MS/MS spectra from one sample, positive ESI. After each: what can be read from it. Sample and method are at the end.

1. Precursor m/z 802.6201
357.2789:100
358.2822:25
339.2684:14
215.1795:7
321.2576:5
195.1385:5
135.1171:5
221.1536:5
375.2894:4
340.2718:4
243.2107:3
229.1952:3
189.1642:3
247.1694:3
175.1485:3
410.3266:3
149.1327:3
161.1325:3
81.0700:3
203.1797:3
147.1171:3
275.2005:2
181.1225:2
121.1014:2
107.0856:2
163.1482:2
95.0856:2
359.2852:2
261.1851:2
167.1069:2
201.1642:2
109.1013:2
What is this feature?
The ion is C48H84NO8+. Another ion of the same compound would help confirm this. Observed at 298 s.
Assigned peaks: 375.2894 C24H39O3+; 357.2789 C24H37O2+; 339.2684 C24H35O+; 321.2576 C24H33+; 221.1536 C14H21O2+; 215.1795 C16H23+; 195.1385 C12H19O2+; 135.1171 C10H15+

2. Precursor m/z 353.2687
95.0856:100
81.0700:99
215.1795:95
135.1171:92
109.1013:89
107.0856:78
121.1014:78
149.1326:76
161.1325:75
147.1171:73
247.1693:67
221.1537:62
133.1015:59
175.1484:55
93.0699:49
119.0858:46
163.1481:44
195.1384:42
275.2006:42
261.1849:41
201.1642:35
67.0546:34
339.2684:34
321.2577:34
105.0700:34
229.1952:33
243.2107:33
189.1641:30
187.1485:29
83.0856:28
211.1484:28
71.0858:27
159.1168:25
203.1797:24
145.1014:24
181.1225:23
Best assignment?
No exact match. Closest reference: Methyl Deoxycholate, COC(=O)CCC(C)C1CCC2C3CCC4CC(O)CCC4(C)C3CC(O)C12C ([M+H]+ 407.3156), shifted by -54.0470 (-C4H6). Likely C21H36O4, observed as [M+H]+. The scaffold is a hypothesis. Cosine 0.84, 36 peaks. Observed at 298 s.
Assigned peaks: 275.2006 C18H27O2+ (loss of C3H10O2); 243.2107 C18H27+ (loss of C3H10O4); 221.1537 C14H21O2+ (loss of C7H16O2); 203.1797 C15H23+ (loss of C6H14O4); 189.1641 C14H21+ (loss of C7H16O4); 187.1485 C14H19+ (loss of C7H18O4); 181.1225 C11H17O2+ (loss of C10H20O2); 175.1484 C13H19+ (loss of C8H18O4); 163.1481 C12H19+ (loss of C9H18O4); 161.1325 C12H17+ (loss of C9H20O4); 159.1168 C12H15+ (loss of C9H22O4); 149.1326 C11H17+; 147.1171 C11H15+; 145.1014 C11H13+; 135.1171 C10H15+; 133.1015 C10H13+; 121.1014 C9H13+; 119.0858 C9H11+; 109.1013 C8H13+; 107.0856 C8H11+; 105.0700 C8H9+; 95.0856 C7H11+; 93.0699 C7H9+; 83.0856 C6H11+; 81.0700 C6H9+; 67.0546 C5H7+

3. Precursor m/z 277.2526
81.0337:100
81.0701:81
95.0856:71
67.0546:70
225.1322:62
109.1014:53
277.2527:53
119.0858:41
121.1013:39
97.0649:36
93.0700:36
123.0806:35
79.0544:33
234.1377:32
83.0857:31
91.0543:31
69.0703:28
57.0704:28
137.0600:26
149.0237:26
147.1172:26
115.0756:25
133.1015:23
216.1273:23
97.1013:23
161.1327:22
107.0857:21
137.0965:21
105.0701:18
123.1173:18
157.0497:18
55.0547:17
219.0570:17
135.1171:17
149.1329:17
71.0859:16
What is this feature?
The ion is C19H33O+. Observed at 299 s.
Assigned peaks: 277.2527 precursor; 161.1327 C12H17+ (loss of C7H16O); 149.1329 C11H17+ (loss of C8H16O); 147.1172 C11H15+ (loss of C8H18O); 137.0965 C9H13O+ (loss of C10H20); 135.1171 C10H15+ (loss of C9H18O); 133.1015 C10H13+ (loss of C9H20O); 123.1173 C9H15+ (loss of C10H18O); 123.0806 C8H11O+ (loss of C11H22); 121.1013 C9H13+ (loss of C10H20O); 119.0858 C9H11+ (loss of C10H22O); 109.1014 C8H13+ (loss of C11H20O); 107.0857 C8H11+ (loss of C11H22O); 105.0701 C8H9+ (loss of C11H24O); 97.1013 C7H13+ (loss of C12H20O); 97.0649 C6H9O+ (loss of C13H24); 95.0856 C7H11+ (loss of C12H22O); 93.0700 C7H9+ (loss of C12H24O); 91.0543 C7H7+ (loss of C12H26O); 83.0857 C6H11+ (loss of C13H22O); 81.0701 C6H9+ (loss of C13H24O); 81.0337 C5H5O+ (loss of C14H28); 79.0544 C6H7+ (loss of C13H26O); 71.0859 C5H11+; 69.0703 C5H9+; 67.0546 C5H7+; 57.0704 C4H9+; 55.0547 C4H7+

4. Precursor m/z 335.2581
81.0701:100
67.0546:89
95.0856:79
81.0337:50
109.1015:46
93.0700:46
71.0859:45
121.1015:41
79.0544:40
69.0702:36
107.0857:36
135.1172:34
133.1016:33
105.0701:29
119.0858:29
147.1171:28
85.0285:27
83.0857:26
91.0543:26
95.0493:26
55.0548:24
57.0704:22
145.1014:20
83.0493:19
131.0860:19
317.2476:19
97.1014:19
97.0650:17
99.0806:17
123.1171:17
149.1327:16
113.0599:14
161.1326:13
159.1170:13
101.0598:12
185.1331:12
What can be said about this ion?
The ion is C21H35O3+. Observed at 300 s.
Assigned peaks: 317.2476 C21H33O2+ (loss of H2O); 161.1326 C12H17+ (loss of C9H18O3); 159.1170 C12H15+ (loss of C9H20O3); 149.1327 C11H17+ (loss of C10H18O3); 147.1171 C11H15+ (loss of C10H20O3); 145.1014 C11H13+ (loss of C10H22O3); 135.1172 C10H15+; 133.1016 C10H13+; 131.0860 C10H11+; 123.1171 C9H15+; 121.1015 C9H13+; 119.0858 C9H11+; 113.0599 C6H9O2+; 109.1015 C8H13+; 107.0857 C8H11+; 105.0701 C8H9+; 101.0598 C5H9O2+; 99.0806 C6H11O+; 97.1014 C7H13+; 97.0650 C6H9O+; 95.0856 C7H11+; 95.0493 C6H7O+; 93.0700 C7H9+; 91.0543 C7H7+; 85.0285 C4H5O2+; 83.0857 C6H11+; 83.0493 C5H7O+; 81.0701 C6H9+; 81.0337 C5H5O+; 79.0544 C6H7+; 71.0859 C5H11+; 69.0702 C5H9+; 67.0546 C5H7+; 57.0704 C4H9+; 55.0548 C4H7+

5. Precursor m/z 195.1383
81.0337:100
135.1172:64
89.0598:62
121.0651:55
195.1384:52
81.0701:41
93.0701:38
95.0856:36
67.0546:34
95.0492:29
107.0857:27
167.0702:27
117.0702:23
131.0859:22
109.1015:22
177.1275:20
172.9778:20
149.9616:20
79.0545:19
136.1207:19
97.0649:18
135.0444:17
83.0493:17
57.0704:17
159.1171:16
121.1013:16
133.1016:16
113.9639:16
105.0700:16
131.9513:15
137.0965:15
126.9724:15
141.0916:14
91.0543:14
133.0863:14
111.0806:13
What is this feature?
The ion is C12H19O2+. Co-elutes with scan 2, which gives this ion as a fragment: possibly formed in the source. Observed at 300 s.
Assigned peaks: 195.1384 precursor; 177.1275 C12H17O+ (loss of H2O); 159.1171 C12H15+ (loss of 2 H2O); 141.0916 C8H13O2+ (loss of C4H6); 137.0965 C9H13O+ (loss of C3H6O); 135.1172 C10H15+ (loss of C2H4O2); 133.1016 C10H13+ (loss of C2H6O2); 131.0859 C10H11+ (loss of C2H8O2); 121.1013 C9H13+ (loss of C3H6O2); 121.0651 C8H9O+ (loss of C4H10O); 117.0702 C9H9+ (loss of C3H10O2); 111.0806 C7H11O+ (loss of C5H8O); 109.1015 C8H13+ (loss of C4H6O2); 107.0857 C8H11+ (loss of C4H8O2); 105.0700 C8H9+ (loss of C4H10O2); 97.0649 C6H9O+ (loss of C6H10O); 95.0856 C7H11+ (loss of C5H8O2); 95.0492 C6H7O+ (loss of C6H12O); 93.0701 C7H9+ (loss of C5H10O2); 91.0543 C7H7+ (loss of C5H12O2); 83.0493 C5H7O+ (loss of C7H12O); 81.0701 C6H9+ (loss of C6H10O2); 81.0337 C5H5O+ (loss of C7H14O); 79.0545 C6H7+ (loss of C6H12O2); 67.0546 C5H7+ (loss of C7H12O2); 57.0704 C4H9+ (loss of C8H10O2)

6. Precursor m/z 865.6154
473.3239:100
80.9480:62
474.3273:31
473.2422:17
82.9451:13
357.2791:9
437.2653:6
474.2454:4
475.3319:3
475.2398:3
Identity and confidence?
Not annotated. Observed at 301 s.

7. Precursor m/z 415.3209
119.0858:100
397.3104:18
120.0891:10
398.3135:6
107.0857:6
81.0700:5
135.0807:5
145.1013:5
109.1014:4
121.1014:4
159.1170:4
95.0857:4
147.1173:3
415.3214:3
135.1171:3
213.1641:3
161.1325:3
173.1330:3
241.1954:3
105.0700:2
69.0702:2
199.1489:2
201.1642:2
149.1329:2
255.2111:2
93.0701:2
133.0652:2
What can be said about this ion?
The ion is C27H43O3+. Class: Steroids and steroid derivatives. Observed at 301 s.
Assigned peaks: 415.3214 precursor; 397.3104 C27H41O2+ (loss of H2O); 145.1013 C11H13+; 135.0807 C9H11O+; 121.1014 C9H13+; 119.0858 C9H11+; 109.1014 C8H13+; 107.0857 C8H11+; 81.0700 C6H9+

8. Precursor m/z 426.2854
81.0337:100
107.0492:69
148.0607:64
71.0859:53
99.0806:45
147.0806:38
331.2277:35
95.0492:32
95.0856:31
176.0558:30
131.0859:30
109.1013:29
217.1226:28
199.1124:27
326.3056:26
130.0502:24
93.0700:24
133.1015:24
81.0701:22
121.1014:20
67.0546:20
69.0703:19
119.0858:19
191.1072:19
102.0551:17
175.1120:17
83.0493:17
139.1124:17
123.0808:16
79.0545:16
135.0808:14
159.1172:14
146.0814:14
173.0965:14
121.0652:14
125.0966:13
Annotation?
Tentative composition C23H40NO6+. Observed at 302 s.
Assigned peaks: 331.2277 C21H31O3+ (loss of C2H9NO3); 326.3056 C20H40NO2+ (loss of C3O4); 217.1226 C14H17O2+; 199.1124 C14H15O+; 191.1072 C12H15O2+; 176.0558 C6H10NO5+; 175.1120 C12H15O+; 173.0965 C12H13O+; 159.1172 C12H15+; 148.0607 C5H10NO4+; 147.0806 C10H11O+; 146.0814 C6H12NO3+; 139.1124 C9H15O+; 135.0808 C9H11O+; 133.1015 C10H13+; 131.0859 C10H11+; 130.0502 C5H8NO3+; 125.0966 C8H13O+; 123.0808 C8H11O+; 121.1014 C9H13+; 121.0652 C8H9O+; 119.0858 C9H11+; 109.1013 C8H13+; 107.0492 C7H7O+; 102.0551 C4H8NO2+; 99.0806 C6H11O+; 95.0856 C7H11+; 95.0492 C6H7O+; 93.0700 C7H9+; 83.0493 C5H7O+; 81.0701 C6H9+; 81.0337 C5H5O+; 79.0545 C6H7+; 71.0859 C5H11+; 69.0703 C5H9+; 67.0546 C5H7+

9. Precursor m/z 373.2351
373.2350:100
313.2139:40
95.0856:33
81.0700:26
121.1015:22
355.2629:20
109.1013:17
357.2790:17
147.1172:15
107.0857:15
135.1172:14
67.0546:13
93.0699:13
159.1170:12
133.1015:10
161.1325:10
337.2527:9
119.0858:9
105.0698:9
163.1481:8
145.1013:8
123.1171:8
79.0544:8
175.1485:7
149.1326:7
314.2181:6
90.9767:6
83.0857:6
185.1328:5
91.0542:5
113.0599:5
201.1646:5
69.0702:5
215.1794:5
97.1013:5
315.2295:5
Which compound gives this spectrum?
Likely formula C21H34O4 ([M+Na]+, ion C21H34NaO4+). Observed at 303 s.
Assigned peaks: 373.2350 precursor; 315.2295 C19H32NaO2+ (loss of C2H2O2); 313.2139 C19H30NaO2+ (loss of C2H4O2); 215.1794 C16H23+ (loss of C5H11NaO4); 201.1646 C15H21+ (loss of C6H13NaO4); 185.1328 C14H17+ (loss of C7H17NaO4); 175.1485 C13H19+ (loss of C8H15NaO4); 163.1481 C12H19+; 161.1325 C12H17+; 159.1170 C12H15+; 149.1326 C11H17+; 147.1172 C11H15+; 145.1013 C11H13+; 135.1172 C10H15+; 133.1015 C10H13+; 123.1171 C9H15+; 121.1015 C9H13+; 119.0858 C9H11+; 113.0599 C6H9O2+; 109.1013 C8H13+; 107.0857 C8H11+; 105.0698 C8H9+; 97.1013 C7H13+; 95.0856 C7H11+; 93.0699 C7H9+; 91.0542 C7H7+; 83.0857 C6H11+; 81.0700 C6H9+; 79.0544 C6H7+; 69.0702 C5H9+; 67.0546 C5H7+

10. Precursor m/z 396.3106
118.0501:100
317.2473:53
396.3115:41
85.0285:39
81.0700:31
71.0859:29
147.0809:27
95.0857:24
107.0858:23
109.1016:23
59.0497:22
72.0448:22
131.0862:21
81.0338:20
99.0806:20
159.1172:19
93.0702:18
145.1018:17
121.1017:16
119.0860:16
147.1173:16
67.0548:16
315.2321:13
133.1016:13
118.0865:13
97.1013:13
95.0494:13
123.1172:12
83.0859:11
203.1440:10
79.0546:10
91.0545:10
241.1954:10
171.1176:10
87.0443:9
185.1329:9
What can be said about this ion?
The ion is C23H42NO4+. Observed at 304 s.
Assigned peaks: 396.3115 precursor; 317.2473 C21H33O2+ (loss of C2H9NO2); 315.2321 C21H31O2+ (loss of C2H11NO2); 203.1440 C14H19O+ (loss of C9H23NO3); 185.1329 C14H17+; 171.1176 C13H15+; 159.1172 C12H15+; 147.1173 C11H15+; 147.0809 C10H11O+; 145.1018 C11H13+; 133.1016 C10H13+; 131.0862 C10H11+; 123.1172 C9H15+; 121.1017 C9H13+; 119.0860 C9H11+; 118.0865 C5H12NO2+; 118.0501 C4H8NO3+; 109.1016 C8H13+; 107.0858 C8H11+; 99.0806 C6H11O+; 97.1013 C7H13+; 95.0857 C7H11+; 95.0494 C6H7O+; 93.0702 C7H9+; 91.0545 C7H7+; 87.0443 C4H7O2+; 85.0285 C4H5O2+; 83.0859 C6H11+; 81.0700 C6H9+; 81.0338 C5H5O+; 79.0546 C6H7+; 72.0448 C3H6NO+; 71.0859 C5H11+; 67.0548 C5H7+; 59.0497 C3H7O+

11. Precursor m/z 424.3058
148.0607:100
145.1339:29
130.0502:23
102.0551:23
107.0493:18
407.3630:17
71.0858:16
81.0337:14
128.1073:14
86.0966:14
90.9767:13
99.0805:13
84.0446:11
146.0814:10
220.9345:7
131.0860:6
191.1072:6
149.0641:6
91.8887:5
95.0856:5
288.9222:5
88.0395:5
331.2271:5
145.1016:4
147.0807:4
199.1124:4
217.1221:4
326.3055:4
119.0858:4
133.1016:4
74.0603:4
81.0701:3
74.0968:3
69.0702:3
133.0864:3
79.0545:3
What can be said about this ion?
Likely formula C24H41NO5 ([M+H]+, ion C24H42NO5+). Class: Carboxylic acids and derivatives. Observed at 304 s.
Assigned peaks: 331.2271 C21H31O3+ (loss of C3H11NO2); 199.1124 C14H15O+; 191.1072 C12H15O2+; 148.0607 C5H10NO4+; 147.0807 C10H11O+; 146.0814 C6H12NO3+; 145.1016 C11H13+; 131.0860 C10H11+; 130.0502 C5H8NO3+; 128.1073 C7H14NO+; 107.0493 C7H7O+; 102.0551 C4H8NO2+; 99.0805 C6H11O+; 95.0856 C7H11+; 88.0395 C3H6NO2+; 86.0966 C5H12N+; 84.0446 C4H6NO+; 81.0337 C5H5O+; 71.0858 C5H11+

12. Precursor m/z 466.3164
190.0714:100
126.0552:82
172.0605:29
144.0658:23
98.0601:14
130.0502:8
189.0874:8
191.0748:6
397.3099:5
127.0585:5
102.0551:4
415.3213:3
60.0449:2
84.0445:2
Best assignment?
Best formula C26H43NO6 as [M+H]+; not identified further. Observed at 306 s.
Assigned peaks: 190.0714 C7H12NO5+; 172.0605 C7H10NO4+; 144.0658 C6H10NO3+; 130.0502 C5H8NO3+; 126.0552 C6H8NO2+; 98.0601 C5H8NO+

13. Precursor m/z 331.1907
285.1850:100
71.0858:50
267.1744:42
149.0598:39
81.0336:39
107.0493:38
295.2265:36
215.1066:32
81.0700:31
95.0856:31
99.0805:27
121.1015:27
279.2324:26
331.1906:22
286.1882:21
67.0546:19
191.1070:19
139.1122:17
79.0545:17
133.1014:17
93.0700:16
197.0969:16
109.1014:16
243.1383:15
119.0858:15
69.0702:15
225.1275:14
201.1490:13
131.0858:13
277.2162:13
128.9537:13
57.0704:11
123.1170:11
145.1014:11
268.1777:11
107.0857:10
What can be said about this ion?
The ion is C20H27O4+. Observed at 307 s.
Assigned peaks: 331.1906 precursor; 285.1850 C19H25O2+ (loss of CH2O2); 267.1744 C19H23O+ (loss of CH2O2 + H2O); 243.1383 C16H19O2+ (loss of C4H8O2); 225.1275 C16H17O+ (loss of C4H10O3); 215.1066 C14H15O2+ (loss of C6H12O2); 201.1490 C11H21O3+ (loss of C9H6O); 197.0969 C14H13O+ (loss of C6H14O3); 191.1070 C12H15O2+ (loss of C8H12O2); 149.0598 C9H9O2+ (loss of C11H18O2); 145.1014 C11H13+ (loss of C9H14O4); 139.1122 C9H15O+ (loss of C11H12O3); 133.1014 C10H13+ (loss of C10H14O4); 131.0858 C10H11+; 123.1170 C9H15+; 121.1015 C9H13+; 119.0858 C9H11+; 109.1014 C8H13+; 107.0857 C8H11+; 107.0493 C7H7O+; 99.0805 C6H11O+; 95.0856 C7H11+; 93.0700 C7H9+; 81.0700 C6H9+; 81.0336 C5H5O+; 79.0545 C6H7+; 71.0858 C5H11+; 69.0702 C5H9+; 67.0546 C5H7+; 57.0704 C4H9+

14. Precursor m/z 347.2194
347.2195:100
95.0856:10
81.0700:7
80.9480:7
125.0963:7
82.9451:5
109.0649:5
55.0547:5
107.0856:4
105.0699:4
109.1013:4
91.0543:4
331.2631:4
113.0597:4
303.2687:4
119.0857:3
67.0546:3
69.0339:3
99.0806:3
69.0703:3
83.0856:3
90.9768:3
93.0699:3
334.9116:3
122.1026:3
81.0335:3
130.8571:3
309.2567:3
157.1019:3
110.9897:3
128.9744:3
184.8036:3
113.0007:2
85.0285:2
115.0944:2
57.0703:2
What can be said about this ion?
The ion is C19H32NaO4+. Another ion of the same compound would help confirm this. Observed at 309 s.
Assigned peaks: 347.2195 precursor; 157.1019 C12H13+ (loss of C7H19NaO4); 125.0963 C8H13O+; 119.0857 C9H11+; 113.0597 C6H9O2+; 109.1013 C8H13+; 109.0649 C7H9O+; 107.0856 C8H11+; 105.0699 C8H9+; 99.0806 C6H11O+; 95.0856 C7H11+; 93.0699 C7H9+; 91.0543 C7H7+; 85.0285 C4H5O2+; 83.0856 C6H11+; 81.0700 C6H9+; 81.0335 C5H5O+; 69.0703 C5H9+; 69.0339 C4H5O+; 67.0546 C5H7+; 57.0703 C4H9+; 55.0547 C4H7+

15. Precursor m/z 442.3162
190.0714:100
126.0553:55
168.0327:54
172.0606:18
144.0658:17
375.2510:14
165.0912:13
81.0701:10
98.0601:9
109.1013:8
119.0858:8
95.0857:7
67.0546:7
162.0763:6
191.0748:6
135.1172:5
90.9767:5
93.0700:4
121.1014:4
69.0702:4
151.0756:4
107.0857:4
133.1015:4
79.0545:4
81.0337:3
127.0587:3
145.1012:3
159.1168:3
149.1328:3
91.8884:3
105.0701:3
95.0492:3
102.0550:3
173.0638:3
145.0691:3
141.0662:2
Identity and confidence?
The ion is C24H44NO6+. Observed at 310 s.
Assigned peaks: 190.0714 C7H12NO5+; 172.0606 C7H10NO4+; 165.0912 C10H13O2+; 162.0763 C6H12NO4+; 151.0756 C9H11O2+; 144.0658 C6H10NO3+; 135.1172 C10H15+; 126.0553 C6H8NO2+; 121.1014 C9H13+; 119.0858 C9H11+; 109.1013 C8H13+; 98.0601 C5H8NO+; 95.0857 C7H11+; 93.0700 C7H9+; 81.0701 C6H9+; 69.0702 C5H9+; 67.0546 C5H7+

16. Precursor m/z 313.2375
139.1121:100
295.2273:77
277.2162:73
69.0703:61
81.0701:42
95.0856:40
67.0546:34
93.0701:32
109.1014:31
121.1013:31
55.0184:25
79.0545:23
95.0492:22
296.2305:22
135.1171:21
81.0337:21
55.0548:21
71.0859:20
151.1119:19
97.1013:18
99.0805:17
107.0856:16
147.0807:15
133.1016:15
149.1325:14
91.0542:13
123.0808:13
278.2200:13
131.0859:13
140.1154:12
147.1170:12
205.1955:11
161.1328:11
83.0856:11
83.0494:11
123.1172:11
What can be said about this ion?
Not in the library, but it fragments like FA 18:3;O offset by +18.0106 = +H2O. Ion formula C18H33O4+. The scaffold is a hypothesis. Observed at 311 s.
Assigned peaks: 295.2273 C18H31O3+ (loss of H2O); 277.2162 C18H29O2+ (loss of 2 H2O); 161.1328 C12H17+ (loss of C6H16O4); 151.1119 C10H15O+ (loss of C8H18O3); 149.1325 C11H17+ (loss of C7H16O4); 147.1170 C11H15+ (loss of C7H18O4); 139.1121 C9H15O+ (loss of C9H18O3); 135.1171 C10H15+ (loss of C8H18O4); 133.1016 C10H13+ (loss of C8H20O4); 131.0859 C10H11+ (loss of C8H22O4); 123.1172 C9H15+ (loss of C9H18O4); 123.0808 C8H11O+ (loss of C10H22O3); 121.1013 C9H13+ (loss of C9H20O4); 109.1014 C8H13+; 107.0856 C8H11+; 99.0805 C6H11O+; 97.1013 C7H13+; 95.0856 C7H11+; 95.0492 C6H7O+; 93.0701 C7H9+; 91.0542 C7H7+; 83.0856 C6H11+; 83.0494 C5H7O+; 81.0701 C6H9+; 81.0337 C5H5O+; 79.0545 C6H7+; 71.0859 C5H11+; 69.0703 C5H9+; 67.0546 C5H7+; 55.0548 C4H7+

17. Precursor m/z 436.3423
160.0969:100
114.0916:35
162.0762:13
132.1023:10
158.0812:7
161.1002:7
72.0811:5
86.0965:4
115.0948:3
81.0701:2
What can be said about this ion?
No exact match. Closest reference: FA 19:2 amide of leucine ([M+H]+ 408.3472), shifted by +27.9949 (+CO). Ion C26H46NO4+, neutral C26H45NO4. The scaffold is a hypothesis. Observed at 312 s.
Assigned peaks: 160.0969 C7H14NO3+; 132.1023 C6H14NO2+; 114.0916 C6H12NO+; 86.0965 C5H12N+; 81.0701 C6H9+

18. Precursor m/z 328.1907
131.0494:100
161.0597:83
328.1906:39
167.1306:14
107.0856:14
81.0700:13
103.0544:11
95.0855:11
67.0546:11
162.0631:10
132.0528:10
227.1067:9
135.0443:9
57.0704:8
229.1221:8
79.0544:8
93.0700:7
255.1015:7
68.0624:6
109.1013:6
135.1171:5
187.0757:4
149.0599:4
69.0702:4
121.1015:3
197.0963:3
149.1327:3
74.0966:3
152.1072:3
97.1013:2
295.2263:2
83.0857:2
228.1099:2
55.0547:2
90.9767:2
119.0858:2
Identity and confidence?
The ion is C20H26NO3+. Class: Benzodioxoles. Observed at 313 s.
Assigned peaks: 328.1906 precursor; 255.1015 C16H15O3+ (loss of C4H11N); 229.1221 C15H17O2+ (loss of C5H9NO); 227.1067 C15H15O2+ (loss of C5H11NO); 187.0757 C12H11O2+ (loss of C8H15NO); 161.0597 C10H9O2+ (loss of C10H17NO); 149.0599 C9H9O2+ (loss of C11H17NO); 135.1171 C10H15+ (loss of C10H11NO3); 135.0443 C8H7O2+ (loss of C12H19NO); 131.0494 C9H7O+ (loss of C11H19NO2); 109.1013 C8H13+; 107.0856 C8H11+; 103.0544 C8H7+; 95.0855 C7H11+; 93.0700 C7H9+; 81.0700 C6H9+; 79.0544 C6H7+; 69.0702 C5H9+; 67.0546 C5H7+; 57.0704 C4H9+
